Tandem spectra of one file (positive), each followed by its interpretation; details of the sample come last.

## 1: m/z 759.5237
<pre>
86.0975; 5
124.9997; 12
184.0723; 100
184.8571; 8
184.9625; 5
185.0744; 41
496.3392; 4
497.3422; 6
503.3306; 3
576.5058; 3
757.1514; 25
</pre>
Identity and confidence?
Not annotated. Elutes at 6.3 min.

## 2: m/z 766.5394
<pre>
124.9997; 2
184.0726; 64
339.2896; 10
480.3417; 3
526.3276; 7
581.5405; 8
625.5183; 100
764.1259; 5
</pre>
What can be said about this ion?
The ion is C43H77NO8P+. Likely class: Glycerophospholipids. Elutes at 6.5 min.
Peak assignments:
- 625.5183: C41H69O4+
- 526.3276: C28H49NO6P+
- 339.2896: C21H39O3+
- 184.0726: C5H15NO4P+

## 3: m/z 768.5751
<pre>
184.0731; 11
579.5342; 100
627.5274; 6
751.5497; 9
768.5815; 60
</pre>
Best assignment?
[M+NH4]+ of PG 34:0, C40H79O10P (rule-based lipid annotation). Sum composition; the individual chains are not resolved. Elutes at 6.5 min.
Peak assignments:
- 768.5815: precursor
- 751.5497: C40H80O10P+
- 579.5342: C37H71O4+

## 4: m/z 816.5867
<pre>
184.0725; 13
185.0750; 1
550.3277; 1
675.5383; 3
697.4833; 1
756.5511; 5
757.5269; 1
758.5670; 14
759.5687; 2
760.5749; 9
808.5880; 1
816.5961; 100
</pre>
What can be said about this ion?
[M+H]+ of PC O-40:8, C48H82NO7P (rule-based lipid annotation). Sum composition; the individual chains are not resolved. Elutes at 6.6 min.
Peak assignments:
- 816.5961: precursor
- 760.5749: C46H81O6P+•
- 184.0725: C5H15NO4P+

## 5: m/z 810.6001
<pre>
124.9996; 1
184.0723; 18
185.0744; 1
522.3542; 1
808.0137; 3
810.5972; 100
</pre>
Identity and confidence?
Lipid: PC 38:4 (C46H84NO8P, [M+H]+). Elutes at 6.6 min.
Peak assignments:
- 810.5972: precursor
- 522.3542: C26H53NO7P+
- 184.0723: C5H15NO4P+
- 124.9996: C2H6O4P+

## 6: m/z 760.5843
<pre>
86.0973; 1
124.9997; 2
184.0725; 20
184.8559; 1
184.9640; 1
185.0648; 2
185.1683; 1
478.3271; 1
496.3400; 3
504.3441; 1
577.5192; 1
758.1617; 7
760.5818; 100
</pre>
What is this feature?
Level 3: PC 34:1 | C42H82NO8P | [M+H]+. Elutes at 6.7 min.
Peak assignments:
- 760.5818: precursor
- 577.5192: C37H69O4+
- 504.3441: C26H51NO6P+
- 496.3400: C24H51NO7P+
- 184.0725: C5H15NO4P+
- 124.9997: C2H6O4P+
- 86.0973: C5H12N+

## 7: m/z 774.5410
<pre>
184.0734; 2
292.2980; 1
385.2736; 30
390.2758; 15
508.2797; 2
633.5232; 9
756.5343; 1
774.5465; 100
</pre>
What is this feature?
The ion is C45H77NO7P+. Likely class: Glycerophospholipids. Elutes at 6.8 min.
Peak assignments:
- 774.5465: precursor
- 633.5232: C43H69O3+
- 508.2797: C27H43NO6P+
- 385.2736: C25H37O3+
- 184.0734: C5H15NO4P+

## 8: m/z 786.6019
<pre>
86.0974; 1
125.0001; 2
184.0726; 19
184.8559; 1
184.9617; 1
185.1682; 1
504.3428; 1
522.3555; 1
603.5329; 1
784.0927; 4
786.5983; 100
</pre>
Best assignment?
[M+H]+ of PC 36:2, C44H84NO8P (rule-based lipid annotation). Elutes at 6.8 min.
Peak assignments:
- 786.5983: precursor
- 522.3555: C26H53NO7P+
- 504.3428: C26H51NO6P+
- 184.0726: C5H15NO4P+
- 125.0001: C2H6O4P+

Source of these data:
Sample: run type: pooled QC
Title: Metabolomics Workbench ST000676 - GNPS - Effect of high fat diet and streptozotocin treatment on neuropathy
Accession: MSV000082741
